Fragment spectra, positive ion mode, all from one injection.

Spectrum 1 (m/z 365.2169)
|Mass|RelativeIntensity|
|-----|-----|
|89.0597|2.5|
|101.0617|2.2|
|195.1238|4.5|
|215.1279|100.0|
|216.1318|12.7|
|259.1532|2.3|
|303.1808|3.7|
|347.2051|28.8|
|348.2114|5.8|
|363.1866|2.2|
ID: Likely formula C17H32O8 ([M+H]+, ion C17H33O8+). Confidence 0.98. Observed at 3.4 min.
Peak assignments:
215.1279 C11H19O4+
347.2051 C17H31O7+
Candidates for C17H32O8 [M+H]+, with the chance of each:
O=C(O)CCCCCCCC(=O)OCCOCCOCCOCCO (in silico) 0.20
bis[2-(2-hydroxyethoxy)ethyl] nonanedioate, O=C(CCCCCCCC(=O)OCCOCCO)OCCOCCO 0.03
other 0.77

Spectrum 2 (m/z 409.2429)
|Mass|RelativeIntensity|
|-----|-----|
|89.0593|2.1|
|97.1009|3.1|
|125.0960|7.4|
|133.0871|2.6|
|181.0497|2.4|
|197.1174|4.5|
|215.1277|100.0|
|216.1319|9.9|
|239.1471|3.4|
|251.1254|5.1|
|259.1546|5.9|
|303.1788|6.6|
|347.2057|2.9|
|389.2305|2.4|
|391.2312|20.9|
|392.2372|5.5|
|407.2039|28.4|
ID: Likely formula C19H36O9 ([M+H]+, ion C19H37O9+). Confidence 0.92. Observed at 3.5 min.
Peak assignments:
125.0960 C8H13O+
197.1174 C11H17O3+
215.1277 C11H19O4+
259.1546 C13H23O5+
303.1788 C15H27O6+
391.2312 C19H35O8+
Candidates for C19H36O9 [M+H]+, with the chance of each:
O=C(O)CCCCCCCC(=O)OCCOCCOCCOCCOCCO (in silico) 0.20
other 0.80

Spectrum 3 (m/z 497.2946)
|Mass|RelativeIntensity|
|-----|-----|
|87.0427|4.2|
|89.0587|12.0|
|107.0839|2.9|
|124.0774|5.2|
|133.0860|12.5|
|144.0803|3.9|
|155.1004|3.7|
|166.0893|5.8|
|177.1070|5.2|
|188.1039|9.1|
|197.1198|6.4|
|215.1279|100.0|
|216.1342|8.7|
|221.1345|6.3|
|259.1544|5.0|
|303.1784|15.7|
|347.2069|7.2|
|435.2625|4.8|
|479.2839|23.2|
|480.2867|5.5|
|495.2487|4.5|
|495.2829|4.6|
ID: Likely formula C23H44O11 ([M+H]+, ion C23H45O11+). Confidence 0.92. Observed at 3.6 min.
Peak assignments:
89.0587 C4H9O2+
133.0860 C6H13O3+
215.1279 C11H19O4+
259.1544 C13H23O5+
303.1784 C15H27O6+
347.2069 C17H31O7+
479.2839 C23H43O10+
Candidates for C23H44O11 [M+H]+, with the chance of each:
O=C(O)CCCCCCCC(=O)OCCOCCOCCOCCOCCOCCOCCO (in silico) 0.17
other 0.83

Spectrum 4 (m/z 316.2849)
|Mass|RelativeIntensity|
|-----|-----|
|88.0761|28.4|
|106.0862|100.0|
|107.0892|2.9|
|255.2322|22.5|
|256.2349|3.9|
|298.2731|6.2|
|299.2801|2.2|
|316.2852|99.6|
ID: Ion formula C18H38NO3+; adduct and structure open. Likely class: Fatty Acyls. Confidence 1.00. Observed at 5.8 min.
Peak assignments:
88.0761 C4H10NO+
106.0862 C4H12NO2+
255.2322 C16H31O2+
298.2731 C18H36NO2+
316.2852 C18H38NO3+ (precursor)

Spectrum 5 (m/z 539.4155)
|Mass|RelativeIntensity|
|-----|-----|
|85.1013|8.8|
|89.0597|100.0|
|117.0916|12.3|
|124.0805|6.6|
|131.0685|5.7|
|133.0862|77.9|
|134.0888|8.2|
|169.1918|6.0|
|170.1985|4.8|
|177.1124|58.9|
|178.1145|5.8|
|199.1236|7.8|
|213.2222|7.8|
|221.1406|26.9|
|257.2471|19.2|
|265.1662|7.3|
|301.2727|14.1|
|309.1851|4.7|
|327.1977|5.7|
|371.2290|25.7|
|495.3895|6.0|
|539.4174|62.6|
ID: Likely formula C28H58O9 ([M+H]+, ion C28H59O9+). Likely class: Organooxygen compounds. Confidence 0.97. Observed at 6.4 min.
Peak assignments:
85.1013 C6H13+
89.0597 C4H9O2+
117.0916 C6H13O2+
133.0862 C6H13O3+
177.1124 C8H17O4+
257.2471 C16H33O2+
301.2727 C18H37O3+
495.3895 C26H55O8+
539.4174 C28H59O9+ (precursor)
Candidates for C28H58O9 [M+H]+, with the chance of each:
Octaethylene glycol monododecyl ether, CCCCCCCCCCCCOCCOCCOCCOCCOCCOCCOCCOCCO 0.50
other 0.50

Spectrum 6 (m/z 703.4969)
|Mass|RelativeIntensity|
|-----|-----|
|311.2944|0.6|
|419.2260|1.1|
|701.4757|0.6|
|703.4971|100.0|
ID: Likely formula C36H72O11 ([M+Na]+, ion C36H72NaO11+). Likely class: Fatty Acyls. Confidence 0.93. Observed at 7.9 min.
Peak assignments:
311.2944 C20H39O2+
419.2260 C18H36NaO9+
703.4971 C36H72NaO11+ (precursor)
Candidates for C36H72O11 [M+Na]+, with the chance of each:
CCCCCCCCCCCCCCCCCC(=O)OCCOCCOCCOCCOCCOCCOCCOCCOCCO 0.48
other 0.52
